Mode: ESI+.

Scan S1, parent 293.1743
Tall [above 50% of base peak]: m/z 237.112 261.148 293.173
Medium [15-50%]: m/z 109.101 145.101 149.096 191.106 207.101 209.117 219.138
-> Composition C17H25O4+; not identified further. Confidence 0.99. Observed at 577 s.
Fragment ions: m/z 109.101 C8H13+ | m/z 149.096 C10H13O+ | m/z 191.106 C12H15O2+ | m/z 207.101 C12H15O3+ (C5H10O lost) | m/z 209.117 C12H17O3+ (C5H8O lost) | m/z 219.138 C14H19O2+ (C3H6O2 lost) | m/z 237.112 C13H17O4+ (C4H8 lost) | m/z 261.148 C16H21O3+ (CH4O lost) | m/z 293.173 precursor

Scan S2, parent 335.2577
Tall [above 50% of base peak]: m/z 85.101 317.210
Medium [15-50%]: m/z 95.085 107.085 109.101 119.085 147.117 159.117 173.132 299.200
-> Composition C21H35O3+; not identified further. Confidence 1.00. Observed at 584 s.
Fragment ions: m/z 85.101 C6H13+ | m/z 95.085 C7H11+ | m/z 107.085 C8H11+ | m/z 109.101 C8H13+ | m/z 119.085 C9H11+ | m/z 147.117 C11H15+ | m/z 159.117 C12H15+ | m/z 173.132 C13H17+

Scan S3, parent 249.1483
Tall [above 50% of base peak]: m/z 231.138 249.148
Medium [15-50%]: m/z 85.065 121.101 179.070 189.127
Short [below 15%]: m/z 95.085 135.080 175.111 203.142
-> Likely formula C15H20O3 ([M+H]+, ion C15H21O3+). Confidence 0.75. Observed at 583 s.
Fragment ions: m/z 85.065 C5H9O+ | m/z 95.085 C7H11+ | m/z 121.101 C9H13+ | m/z 135.080 C9H11O+ | m/z 175.111 C12H15O+ (C3H6O2 lost) | m/z 179.070 C10H11O3+ (C5H10 lost) | m/z 189.127 C13H17O+ (C2H4O2 lost) | m/z 203.142 C14H19O+ (CH2O2 lost) | m/z 231.138 C15H19O2+ (H2O lost) | m/z 249.148 precursor
